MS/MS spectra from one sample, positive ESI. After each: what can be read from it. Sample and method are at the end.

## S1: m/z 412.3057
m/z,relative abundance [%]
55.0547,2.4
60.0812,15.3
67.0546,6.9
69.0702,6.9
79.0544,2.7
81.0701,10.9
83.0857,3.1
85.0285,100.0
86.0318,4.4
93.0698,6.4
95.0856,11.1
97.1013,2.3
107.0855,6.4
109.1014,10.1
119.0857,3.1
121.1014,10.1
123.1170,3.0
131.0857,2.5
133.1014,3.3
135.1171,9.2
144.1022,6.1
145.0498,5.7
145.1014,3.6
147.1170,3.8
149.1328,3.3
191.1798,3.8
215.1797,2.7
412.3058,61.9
[M+H]+ of CAR 16:2;O, C23H41NO5 (rule-based lipid annotation). tR 267 s.
Peak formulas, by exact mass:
- 60.0812: C3H10N+
- 67.0546: C5H7+
- 69.0702: C5H9+
- 81.0701: C6H9+
- 85.0285: C4H5O2+
- 93.0698: C7H9+
- 95.0856: C7H11+
- 107.0855: C8H11+
- 109.1014: C8H13+
- 121.1014: C9H13+
- 135.1171: C10H15+
- 144.1022: C7H14NO2+
- 145.0498: C6H9O4+
- 412.3058: C23H42NO5+ (precursor)

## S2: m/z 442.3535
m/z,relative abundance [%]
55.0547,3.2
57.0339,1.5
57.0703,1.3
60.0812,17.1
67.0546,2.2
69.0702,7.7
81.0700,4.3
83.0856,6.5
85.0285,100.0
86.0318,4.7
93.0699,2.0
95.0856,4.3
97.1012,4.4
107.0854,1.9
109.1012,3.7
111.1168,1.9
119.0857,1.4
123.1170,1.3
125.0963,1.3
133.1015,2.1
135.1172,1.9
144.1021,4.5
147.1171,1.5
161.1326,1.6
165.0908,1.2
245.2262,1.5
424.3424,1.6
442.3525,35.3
Fragments are those of a acylcarnitine. Mass fits CAR 18:1;O, C25H47NO5, as [M+H]+. tR 269 s.
Peak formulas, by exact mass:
- 60.0812: C3H10N+
- 69.0702: C5H9+
- 81.0700: C6H9+
- 83.0856: C6H11+
- 85.0285: C4H5O2+
- 95.0856: C7H11+
- 97.1012: C7H13+
- 144.1021: C7H14NO2+
- 442.3525: C25H48NO5+ (precursor)

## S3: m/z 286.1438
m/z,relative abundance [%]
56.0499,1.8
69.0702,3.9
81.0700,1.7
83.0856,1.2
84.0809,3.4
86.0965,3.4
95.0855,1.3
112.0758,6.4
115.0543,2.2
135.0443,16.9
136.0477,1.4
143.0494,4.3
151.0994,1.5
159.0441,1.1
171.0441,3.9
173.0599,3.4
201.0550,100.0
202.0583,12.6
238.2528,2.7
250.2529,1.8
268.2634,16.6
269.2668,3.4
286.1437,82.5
Neutral formula C17H19NO3 ([M+H]+); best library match Piperine, SMILES O=C(C=CC=Cc1ccc2c(c1)OCO2)N1CCCCC1. Isomers are not excluded. Belongs to Alkaloids and derivatives. tR 279 s.
Peak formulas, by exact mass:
- 69.0702: C5H9+
- 84.0809: C5H10N+ tetrahydropyridinium (piperidine type)
- 86.0965: C5H12N+ from *N1CCCCC1
- 112.0758: C6H10NO+ from *C(=O)N1CCCCC1
- 115.0543: C9H7+
- 135.0443: C8H7O2+
- 143.0494: C10H7O+
- 159.0441: C10H7O2+
- 171.0441: C11H7O2+
- 173.0599: C11H9O2+ from *C=CC=Cc1ccc2c(c1)OCO2
- 201.0550: C12H9O3+ from *C(=O)C=CC=Cc1ccc2c(c1)OCO2
- 286.1437: C17H20NO3+ (precursor)

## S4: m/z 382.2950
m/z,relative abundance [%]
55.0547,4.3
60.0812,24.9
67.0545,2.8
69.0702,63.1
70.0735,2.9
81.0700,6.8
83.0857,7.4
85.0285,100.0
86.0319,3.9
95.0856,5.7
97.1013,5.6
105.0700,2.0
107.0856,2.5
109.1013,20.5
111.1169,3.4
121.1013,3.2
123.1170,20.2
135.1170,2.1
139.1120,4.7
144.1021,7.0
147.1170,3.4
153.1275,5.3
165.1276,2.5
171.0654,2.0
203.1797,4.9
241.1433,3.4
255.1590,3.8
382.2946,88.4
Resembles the [M+H]+ spectrum of CAR 18:2 (m/z 424.3421); the precursor differs by -C3H6. Likely C22H39NO4, observed as [M+H]+. Most simply C3H6 fewer (shorter chain), position undetermined. The link is tentative. tR 271 s.
Peak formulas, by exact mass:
- 55.0547: C4H7+
- 60.0812: C3H10N+
- 67.0545: C5H7+
- 69.0702: C5H9+
- 81.0700: C6H9+
- 83.0857: C6H11+
- 85.0285: C4H5O2+
- 95.0856: C7H11+
- 97.1013: C7H13+
- 105.0700: C8H9+
- 109.1013: C8H13+
- 111.1169: C8H15+
- 121.1013: C9H13+
- 123.1170: C9H15+
- 144.1021: C7H14NO2+
- 147.1170: C11H15+
- 203.1797: C15H23+
- 382.2946: C22H40NO4+ (precursor)

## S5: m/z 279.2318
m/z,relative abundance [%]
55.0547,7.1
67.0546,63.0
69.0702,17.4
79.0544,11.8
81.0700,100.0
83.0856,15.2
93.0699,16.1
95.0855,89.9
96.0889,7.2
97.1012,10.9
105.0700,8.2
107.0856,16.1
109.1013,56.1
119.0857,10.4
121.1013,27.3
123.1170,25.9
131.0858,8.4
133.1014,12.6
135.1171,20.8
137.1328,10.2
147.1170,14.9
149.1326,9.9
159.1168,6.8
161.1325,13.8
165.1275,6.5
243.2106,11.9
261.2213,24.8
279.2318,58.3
Composition C18H31O2+; not identified further. Class: Fatty Acyls. Possibly formed in the source. Confidence 1.00. tR 277 s.
Peak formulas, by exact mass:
- 55.0547: C4H7+
- 67.0546: C5H7+
- 69.0702: C5H9+
- 79.0544: C6H7+
- 81.0700: C6H9+
- 83.0856: C6H11+
- 93.0699: C7H9+
- 95.0855: C7H11+
- 97.1012: C7H13+
- 105.0700: C8H9+
- 107.0856: C8H11+
- 109.1013: C8H13+
- 119.0857: C9H11+
- 121.1013: C9H13+
- 123.1170: C9H15+
- 131.0858: C10H11+
- 133.1014: C10H13+
- 135.1171: C10H15+
- 137.1328: C10H17+
- 147.1170: C11H15+
- 149.1326: C11H17+
- 161.1325: C12H17+
- 165.1275: C11H17O+
- 243.2106: C18H27+ loss of 2 H2O
- 261.2213: C18H29O+ loss of H2O
- 279.2318: C18H31O2+ (precursor)

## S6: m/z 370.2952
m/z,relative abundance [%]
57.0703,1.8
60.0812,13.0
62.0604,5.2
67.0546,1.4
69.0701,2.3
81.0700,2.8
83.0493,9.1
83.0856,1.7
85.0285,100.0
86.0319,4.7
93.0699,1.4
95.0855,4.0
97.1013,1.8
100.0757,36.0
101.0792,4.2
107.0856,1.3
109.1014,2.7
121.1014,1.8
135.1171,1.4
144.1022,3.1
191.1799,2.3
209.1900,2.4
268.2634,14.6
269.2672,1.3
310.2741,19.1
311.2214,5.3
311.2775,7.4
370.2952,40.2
acylcarnitine; CAR 14:1; C21H39NO4; [M+H]+. tR 285 s.
Peak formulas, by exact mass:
- 60.0812: C3H10N+
- 62.0604: C2H8NO+
- 83.0493: C5H7O+
- 85.0285: C4H5O2+
- 95.0855: C7H11+
- 100.0757: C5H10NO+
- 268.2634: C17H34NO+
- 310.2741: C19H36NO2+ loss of C2H4O2
- 311.2214: C18H31O4+ loss of C3H9N
- 370.2952: C21H40NO4+ (precursor)

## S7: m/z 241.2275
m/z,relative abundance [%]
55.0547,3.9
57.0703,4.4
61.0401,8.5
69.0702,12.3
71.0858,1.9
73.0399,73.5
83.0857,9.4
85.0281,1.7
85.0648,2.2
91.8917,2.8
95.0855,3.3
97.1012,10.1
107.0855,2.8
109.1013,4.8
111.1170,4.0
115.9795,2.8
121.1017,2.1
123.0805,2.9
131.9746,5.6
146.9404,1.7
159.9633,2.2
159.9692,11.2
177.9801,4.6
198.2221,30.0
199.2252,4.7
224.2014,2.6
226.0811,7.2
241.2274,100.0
C14H29N2O+; most likely C14H28N2O as [M+H]+. No structure assigned. Confidence 0.90. tR 263 s.
Ranked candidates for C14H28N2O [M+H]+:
- 5,5-dipentyl-1,3-diazinan-2-one, CCCCCC1(CCCCC)CNC(=O)NC1, p=0.08
- 4-undecylimidazolidin-2-one, CCCCCCCCCCCC1CNC(=O)N1, p=0.08
- not listed, p=0.84
Peak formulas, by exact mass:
- 55.0547: C4H7+
- 57.0703: C4H9+
- 69.0702: C5H9+
- 73.0399: C2H5N2O+
- 83.0857: C6H11+
- 95.0855: C7H11+
- 97.1012: C7H13+
- 109.1013: C8H13+
- 111.1170: C8H15+
- 198.2221: C13H28N+ loss of HNCO
- 241.2274: C14H29N2O+ (precursor)

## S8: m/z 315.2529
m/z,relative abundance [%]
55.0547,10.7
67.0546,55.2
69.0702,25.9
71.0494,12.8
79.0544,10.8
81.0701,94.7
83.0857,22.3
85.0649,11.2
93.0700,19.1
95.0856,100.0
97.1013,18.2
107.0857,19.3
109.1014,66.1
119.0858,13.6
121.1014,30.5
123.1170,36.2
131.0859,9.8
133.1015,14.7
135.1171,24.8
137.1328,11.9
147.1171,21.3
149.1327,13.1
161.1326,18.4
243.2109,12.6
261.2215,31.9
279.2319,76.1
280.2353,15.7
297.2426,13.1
C18H35O4+; most likely C18H34O4 as [M+H]+. No structure assigned. Confidence 0.81. tR 278 s.
Ranked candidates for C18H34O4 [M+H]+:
- 18-hydroxy-(9,10)-epoxy-octadecanoate, O=C(O)CCCCCCCC1OC1CCCCCCCCO, p=0.10
- not listed, p=0.90
Peak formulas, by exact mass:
- 55.0547: C4H7+
- 67.0546: C5H7+
- 69.0702: C5H9+
- 71.0494: C4H7O+
- 79.0544: C6H7+
- 81.0701: C6H9+
- 83.0857: C6H11+
- 85.0649: C5H9O+
- 93.0700: C7H9+
- 95.0856: C7H11+
- 97.1013: C7H13+
- 107.0857: C8H11+
- 109.1014: C8H13+
- 119.0858: C9H11+
- 121.1014: C9H13+
- 123.1170: C9H15+
- 131.0859: C10H11+
- 133.1015: C10H13+
- 135.1171: C10H15+
- 137.1328: C10H17+
- 147.1171: C11H15+
- 149.1327: C11H17+
- 161.1326: C12H17+
- 243.2109: C18H27+ loss of H8O4
- 261.2215: C18H29O+ loss of 3 H2O
- 279.2319: C18H31O2+ loss of 2 H2O
- 297.2426: C18H33O3+ loss of H2O

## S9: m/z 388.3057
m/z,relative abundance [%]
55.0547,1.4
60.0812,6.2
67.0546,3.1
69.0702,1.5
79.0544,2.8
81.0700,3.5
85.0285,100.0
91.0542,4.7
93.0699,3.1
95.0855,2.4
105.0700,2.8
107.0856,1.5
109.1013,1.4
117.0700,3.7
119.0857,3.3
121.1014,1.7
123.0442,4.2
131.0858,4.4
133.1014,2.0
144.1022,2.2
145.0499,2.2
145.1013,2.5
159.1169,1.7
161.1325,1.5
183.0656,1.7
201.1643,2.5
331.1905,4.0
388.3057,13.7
Level 3: CAR 14:0;O | C21H41NO5 | [M+H]+. tR 270 s.
Peak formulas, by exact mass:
- 60.0812: C3H10N+
- 85.0285: C4H5O2+
- 91.0542: C7H7+
- 123.0442: C7H7O2+
- 131.0858: C10H11+
- 388.3057: C21H42NO5+ (precursor)

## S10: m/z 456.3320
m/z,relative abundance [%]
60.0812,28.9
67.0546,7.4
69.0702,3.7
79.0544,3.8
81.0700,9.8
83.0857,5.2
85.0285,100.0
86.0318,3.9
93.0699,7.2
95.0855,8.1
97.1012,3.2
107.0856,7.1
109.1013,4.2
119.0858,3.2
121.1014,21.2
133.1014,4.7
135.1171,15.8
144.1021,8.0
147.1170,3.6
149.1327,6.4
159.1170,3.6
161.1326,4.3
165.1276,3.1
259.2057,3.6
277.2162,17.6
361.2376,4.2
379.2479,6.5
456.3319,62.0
Level 3: CAR 18:2;O2 | C25H45NO6 | [M+H]+. tR 264 s.
Peak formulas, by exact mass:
- 60.0812: C3H10N+
- 67.0546: C5H7+
- 81.0700: C6H9+
- 83.0857: C6H11+
- 85.0285: C4H5O2+
- 93.0699: C7H9+
- 95.0855: C7H11+
- 107.0856: C8H11+
- 109.1013: C8H13+
- 121.1014: C9H13+
- 133.1014: C10H13+
- 135.1171: C10H15+
- 144.1021: C7H14NO2+
- 149.1327: C11H17+
- 161.1326: C12H17+
- 277.2162: C18H29O2+
- 361.2376: C22H33O4+ loss of C3H13NO2
- 379.2479: C22H35O5+ loss of C3H11NO
- 456.3319: C25H46NO6+ (precursor)

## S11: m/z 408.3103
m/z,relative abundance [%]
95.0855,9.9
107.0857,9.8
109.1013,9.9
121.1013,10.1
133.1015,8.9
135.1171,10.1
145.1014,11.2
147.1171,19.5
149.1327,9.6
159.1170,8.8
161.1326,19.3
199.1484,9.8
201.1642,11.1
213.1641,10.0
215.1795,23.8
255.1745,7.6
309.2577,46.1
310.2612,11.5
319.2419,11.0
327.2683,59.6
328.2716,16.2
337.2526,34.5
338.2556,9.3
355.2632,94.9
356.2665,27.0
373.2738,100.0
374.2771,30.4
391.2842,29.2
Tentative: 12-Ketolithocholic acid (C24H38O4, [M+NH4]+), CC(CCC(=O)O)C1CCC2C3CCC4CC(O)CCC4(C)C3CC(=O)C12C, or a close isomer. Compound class: Steroids and steroid derivatives. tR 271 s.
Peak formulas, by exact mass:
- 95.0855: C7H11+
- 107.0857: C8H11+
- 109.1013: C8H13+
- 121.1013: C9H13+
- 133.1015: C10H13+
- 135.1171: C10H15+
- 145.1014: C11H13+
- 147.1171: C11H15+
- 149.1327: C11H17+
- 159.1170: C12H15+
- 161.1326: C12H17+
- 199.1484: C15H19+
- 201.1642: C15H21+
- 213.1641: C16H21+
- 215.1795: C16H23+
- 309.2577: C23H33+ loss of CH9NO4
- 337.2526: C24H33O+ loss of H9NO3
- 355.2632: C24H35O2+ loss of 2 H2O + NH3
- 373.2738: C24H37O3+ loss of H2O + NH3
- 391.2842: C24H39O4+ loss of NH3

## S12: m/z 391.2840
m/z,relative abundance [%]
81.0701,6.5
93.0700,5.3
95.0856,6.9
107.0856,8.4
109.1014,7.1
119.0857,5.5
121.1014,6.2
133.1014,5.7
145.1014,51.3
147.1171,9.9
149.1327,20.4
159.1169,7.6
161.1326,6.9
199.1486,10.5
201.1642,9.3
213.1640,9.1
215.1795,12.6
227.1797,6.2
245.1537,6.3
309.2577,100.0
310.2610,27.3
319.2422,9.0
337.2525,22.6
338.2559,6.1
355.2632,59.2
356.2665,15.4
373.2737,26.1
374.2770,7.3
12-Ketolithocholic acid, C24H38O4, [M+H]+, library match (level 2). SMILES CC(CCC(=O)O)C1CCC2C3CCC4CC(O)CCC4(C)C3CC(=O)C12C. Class: Steroids and steroid derivatives. tR 282 s.
Peak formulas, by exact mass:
- 81.0701: C6H9+
- 93.0700: C7H9+
- 95.0856: C7H11+
- 107.0856: C8H11+
- 109.1014: C8H13+
- 119.0857: C9H11+
- 121.1014: C9H13+
- 133.1014: C10H13+
- 145.1014: C11H13+
- 147.1171: C11H15+
- 149.1327: C11H17+
- 159.1169: C12H15+
- 161.1326: C12H17+
- 199.1486: C15H19+
- 201.1642: C15H21+
- 213.1640: C16H21+
- 215.1795: C16H23+
- 227.1797: C17H23+
- 245.1537: C16H21O2+
- 309.2577: C23H33+ loss of CH6O4
- 319.2422: C24H31+ loss of H8O4
- 337.2525: C24H33O+ loss of 3 H2O
- 355.2632: C24H35O2+ loss of 2 H2O
- 373.2737: C24H37O3+ loss of H2O

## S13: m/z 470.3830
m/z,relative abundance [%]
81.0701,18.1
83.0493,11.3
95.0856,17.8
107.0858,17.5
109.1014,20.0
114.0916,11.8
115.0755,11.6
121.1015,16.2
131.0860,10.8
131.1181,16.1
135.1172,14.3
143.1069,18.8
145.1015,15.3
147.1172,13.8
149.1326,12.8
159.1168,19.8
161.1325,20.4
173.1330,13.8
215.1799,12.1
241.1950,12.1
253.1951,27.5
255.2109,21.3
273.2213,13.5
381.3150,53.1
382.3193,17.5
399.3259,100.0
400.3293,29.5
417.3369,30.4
C27H52NO5+; most likely C27H48O5 as [M+NH4]+. No structure assigned. Class: Steroids and steroid derivatives. Confidence 0.96. tR 259 s.
Ranked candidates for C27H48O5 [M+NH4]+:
- 5beta-Bufol, CC(CCCC(C)(O)CO)C1CCC2C3C(O)CC4CC(O)CCC4(C)C3CC(O)C12C, p=0.14
- 5b-Cholestane-3a,7a,12a,24,25-pentol, CC(CCC(O)C(C)(C)O)C1CCC2C3C(O)CC4CC(O)CCC4(C)C3CC(O)C12C, p=0.08
- 5b-Cholestane-3a,7a,12a,23R,25-pentol, CC(CC(O)CC(C)(C)O)C1CCC2C3C(O)CC4CC(O)CCC4(C)C3CC(O)C12C, p=0.05
- 5beta-cholestane-3alpha,7alpha,12alpha,24,26-pentol, CC(CO)C(O)CCC(C)C1CCC2C3C(O)CC4CC(O)CCC4(C)C3CC(O)C12C, p=0.04
- not listed, p=0.69
Peak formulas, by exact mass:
- 81.0701: C6H9+
- 83.0493: C5H7O+
- 95.0856: C7H11+
- 107.0858: C8H11+
- 109.1014: C8H13+
- 115.0755: C6H11O2+
- 121.1015: C9H13+
- 131.0860: C10H11+
- 135.1172: C10H15+
- 143.1069: C8H15O2+
- 145.1015: C11H13+
- 147.1172: C11H15+
- 149.1326: C11H17+
- 159.1168: C12H15+
- 161.1325: C12H17+
- 173.1330: C13H17+
- 215.1799: C16H23+
- 241.1950: C18H25+
- 253.1951: C19H25+
- 255.2109: C19H27+
- 381.3150: C27H41O+ loss of H11NO4
- 399.3259: C27H43O2+ loss of H9NO3
- 417.3369: C27H45O3+ loss of 2 H2O + NH3

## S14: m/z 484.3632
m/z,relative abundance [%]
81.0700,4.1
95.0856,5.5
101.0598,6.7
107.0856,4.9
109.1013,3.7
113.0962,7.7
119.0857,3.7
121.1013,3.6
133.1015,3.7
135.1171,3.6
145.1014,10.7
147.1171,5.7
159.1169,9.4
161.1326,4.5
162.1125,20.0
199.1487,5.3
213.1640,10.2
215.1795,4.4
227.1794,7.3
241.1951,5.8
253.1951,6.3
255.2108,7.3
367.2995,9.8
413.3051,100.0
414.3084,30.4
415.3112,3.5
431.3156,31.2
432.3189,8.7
Composition C27H50NO6+; not identified further. Class: Steroids and steroid derivatives. Confidence 0.99. tR 270 s.
Peak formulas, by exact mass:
- 81.0700: C6H9+
- 95.0856: C7H11+
- 101.0598: C5H9O2+
- 107.0856: C8H11+
- 113.0962: C7H13O+
- 145.1014: C11H13+
- 147.1171: C11H15+
- 159.1169: C12H15+
- 161.1326: C12H17+
- 162.1125: C7H16NO3+
- 199.1487: C15H19+
- 213.1640: C16H21+
- 215.1795: C16H23+
- 227.1794: C17H23+
- 241.1951: C18H25+
- 253.1951: C19H25+
- 255.2108: C19H27+
- 367.2995: C26H39O+
- 413.3051: C27H41O3+ loss of H9NO3
- 431.3156: C27H43O4+ loss of 2 H2O + NH3

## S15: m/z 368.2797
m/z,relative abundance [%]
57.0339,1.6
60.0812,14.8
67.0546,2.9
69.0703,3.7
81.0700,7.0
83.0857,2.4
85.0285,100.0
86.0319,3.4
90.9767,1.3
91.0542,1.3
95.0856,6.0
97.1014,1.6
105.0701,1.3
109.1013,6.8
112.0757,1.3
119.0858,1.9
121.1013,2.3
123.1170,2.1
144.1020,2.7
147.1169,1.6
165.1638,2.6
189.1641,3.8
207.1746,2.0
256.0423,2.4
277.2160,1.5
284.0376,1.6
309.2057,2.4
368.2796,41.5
acylcarnitine; CAR 14:2; C21H37NO4; [M+H]+. tR 274 s.
Peak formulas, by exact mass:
- 60.0812: C3H10N+
- 81.0700: C6H9+
- 85.0285: C4H5O2+
- 95.0856: C7H11+
- 109.1013: C8H13+
- 368.2796: C21H38NO4+ (precursor)

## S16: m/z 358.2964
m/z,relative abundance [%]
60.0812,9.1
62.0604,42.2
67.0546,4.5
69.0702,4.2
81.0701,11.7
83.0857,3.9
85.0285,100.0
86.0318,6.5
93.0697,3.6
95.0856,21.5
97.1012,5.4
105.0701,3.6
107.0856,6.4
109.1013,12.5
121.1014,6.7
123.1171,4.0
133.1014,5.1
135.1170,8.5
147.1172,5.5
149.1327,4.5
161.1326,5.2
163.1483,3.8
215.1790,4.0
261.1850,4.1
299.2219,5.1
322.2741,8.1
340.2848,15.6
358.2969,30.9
Lipid: CAR 13:0 (C20H39NO4, [M+H]+). tR 276 s.
Peak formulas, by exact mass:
- 60.0812: C3H10N+
- 62.0604: C2H8NO+
- 67.0546: C5H7+
- 69.0702: C5H9+
- 81.0701: C6H9+
- 85.0285: C4H5O2+
- 95.0856: C7H11+
- 97.1012: C7H13+
- 107.0856: C8H11+
- 109.1013: C8H13+
- 121.1014: C9H13+
- 123.1171: C9H15+
- 133.1014: C10H13+
- 135.1170: C10H15+
- 147.1172: C11H15+
- 149.1327: C11H17+
- 161.1326: C12H17+
- 299.2219: C17H31O4+ loss of C3H9N
- 322.2741: C20H36NO2+ loss of 2 H2O
- 340.2848: C20H38NO3+ loss of H2O
- 358.2969: C20H40NO4+ (precursor)

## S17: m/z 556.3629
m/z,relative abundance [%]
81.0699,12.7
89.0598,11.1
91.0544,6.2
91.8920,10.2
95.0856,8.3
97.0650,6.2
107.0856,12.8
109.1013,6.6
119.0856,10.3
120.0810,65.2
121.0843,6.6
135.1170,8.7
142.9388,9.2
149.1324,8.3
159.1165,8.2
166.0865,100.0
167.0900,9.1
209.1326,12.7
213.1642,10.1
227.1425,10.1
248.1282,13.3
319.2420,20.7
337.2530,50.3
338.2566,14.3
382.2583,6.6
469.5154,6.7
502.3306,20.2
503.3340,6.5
Formula C33H49NO6, ion [M+H]+. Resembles Phe-CA (c1cccc(CC(NC(=O)CCC(C)C2CCC3C4C(O)CC5CC(O)CCC5(C)C4CC(O)C23C)C(=O)O)c1) but not peak for peak; possibly an isomer. The spectrum does not separate it from Phe-gMCA (CC(CCC(=O)NC(Cc1ccccc1)C(=O)O)C1CCC2C3C(O)C(O)C4CC(O)CCC4(C)C3CCC12C). tR 275 s.
Peak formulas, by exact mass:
- 95.0856: C7H11+
- 107.0856: C8H11+
- 119.0856: C9H11+
- 120.0810: C8H10N+
- 159.1165: C12H15+
- 166.0865: C9H12NO2+
- 209.1326: C16H17+
- 213.1642: C16H21+
- 227.1425: C16H19O+
- 248.1282: C14H18NO3+
- 319.2420: C24H31+
- 337.2530: C24H33O+
- 502.3306: C33H44NO3+ loss of 3 H2O

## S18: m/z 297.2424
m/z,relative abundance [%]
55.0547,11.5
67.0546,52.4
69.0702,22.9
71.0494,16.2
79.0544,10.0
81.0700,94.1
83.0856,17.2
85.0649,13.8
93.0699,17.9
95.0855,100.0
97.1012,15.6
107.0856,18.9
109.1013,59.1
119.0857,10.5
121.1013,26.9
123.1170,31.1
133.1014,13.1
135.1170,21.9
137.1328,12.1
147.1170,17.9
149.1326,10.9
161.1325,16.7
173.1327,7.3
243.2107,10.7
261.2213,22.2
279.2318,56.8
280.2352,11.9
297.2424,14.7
Composition C18H33O3+; not identified further. Confidence 1.00. tR 277 s.
Peak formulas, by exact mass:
- 55.0547: C4H7+
- 67.0546: C5H7+
- 69.0702: C5H9+
- 71.0494: C4H7O+
- 79.0544: C6H7+
- 81.0700: C6H9+
- 83.0856: C6H11+
- 85.0649: C5H9O+
- 93.0699: C7H9+
- 95.0855: C7H11+
- 97.1012: C7H13+
- 107.0856: C8H11+
- 109.1013: C8H13+
- 119.0857: C9H11+
- 121.1013: C9H13+
- 123.1170: C9H15+
- 133.1014: C10H13+
- 135.1170: C10H15+
- 137.1328: C10H17+
- 147.1170: C11H15+
- 149.1326: C11H17+
- 161.1325: C12H17+
- 243.2107: C18H27+ loss of 3 H2O
- 261.2213: C18H29O+ loss of 2 H2O
- 279.2318: C18H31O2+ loss of H2O
- 297.2424: C18H33O3+ (precursor)

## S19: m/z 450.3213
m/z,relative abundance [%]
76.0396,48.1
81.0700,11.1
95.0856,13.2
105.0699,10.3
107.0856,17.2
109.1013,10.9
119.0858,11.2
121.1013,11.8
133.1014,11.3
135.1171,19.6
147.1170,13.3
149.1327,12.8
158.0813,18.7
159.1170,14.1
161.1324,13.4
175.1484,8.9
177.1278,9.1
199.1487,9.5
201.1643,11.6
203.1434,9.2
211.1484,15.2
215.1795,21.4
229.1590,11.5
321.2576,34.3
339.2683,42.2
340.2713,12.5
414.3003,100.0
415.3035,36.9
Glycoursodeoxycholic acid, C26H43NO5, [M+H]+, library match (level 2). SMILES CC(CCC(=O)NCC(=O)O)C1CCC2C3C(O)CC4CC(O)CCC4(C)C3CCC12C Ambiguous: glycodeoxycholic acid (CC(CCC(=O)NCC(=O)O)C1CCC2C3CCC4CC(O)CCC4(C)C3CC(O)C12C) fits too. Compound class: Lipids and lipid-like molecules > Steroids and steroid derivatives. tR 267 s.
Peak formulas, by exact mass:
- 76.0396: C2H6NO2+
- 81.0700: C6H9+
- 95.0856: C7H11+
- 105.0699: C8H9+
- 107.0856: C8H11+
- 109.1013: C8H13+
- 119.0858: C9H11+
- 121.1013: C9H13+
- 133.1014: C10H13+
- 135.1171: C10H15+
- 147.1170: C11H15+
- 149.1327: C11H17+
- 158.0813: C7H12NO3+
- 159.1170: C12H15+
- 161.1324: C12H17+
- 175.1484: C13H19+
- 177.1278: C12H17O+
- 199.1487: C15H19+
- 201.1643: C15H21+
- 203.1434: C14H19O+
- 211.1484: C16H19+
- 215.1795: C16H23+
- 229.1590: C16H21O+
- 321.2576: C24H33+
- 339.2683: C24H35O+
- 414.3003: C26H40NO3+ loss of 2 H2O

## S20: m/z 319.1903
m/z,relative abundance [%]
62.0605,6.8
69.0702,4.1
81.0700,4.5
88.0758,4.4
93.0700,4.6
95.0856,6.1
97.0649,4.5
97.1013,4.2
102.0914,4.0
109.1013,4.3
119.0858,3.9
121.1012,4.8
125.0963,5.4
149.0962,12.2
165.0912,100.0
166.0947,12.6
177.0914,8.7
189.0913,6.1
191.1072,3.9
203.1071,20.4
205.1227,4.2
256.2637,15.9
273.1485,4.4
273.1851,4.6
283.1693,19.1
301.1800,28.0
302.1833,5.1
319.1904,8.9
Composition C19H27O4+; not identified further. Confidence 1.00. tR 261 s.
Peak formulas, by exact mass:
- 69.0702: C5H9+
- 81.0700: C6H9+
- 93.0700: C7H9+
- 95.0856: C7H11+
- 97.0649: C6H9O+
- 97.1013: C7H13+
- 109.1013: C8H13+
- 121.1012: C9H13+
- 125.0963: C8H13O+
- 149.0962: C10H13O+
- 165.0912: C10H13O2+
- 177.0914: C11H13O2+
- 189.0913: C12H13O2+
- 203.1071: C13H15O2+
- 205.1227: C13H17O2+
- 273.1485: C17H21O3+ loss of C2H6O
- 273.1851: C18H25O2+ loss of CH2O2
- 283.1693: C19H23O2+ loss of 2 H2O
- 301.1800: C19H25O3+ loss of H2O
- 319.1904: C19H27O4+ (precursor)

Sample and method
Species: Homo sapiens
Mass spectrometer: Q Exactive
Study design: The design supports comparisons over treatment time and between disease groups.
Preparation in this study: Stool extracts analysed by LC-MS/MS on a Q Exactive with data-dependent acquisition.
Sample metadata: clinical group: ulcerative colitis; material: feces; time: week 2
Data set: Untargeted Metabolomics Samples UCSD
MassIVE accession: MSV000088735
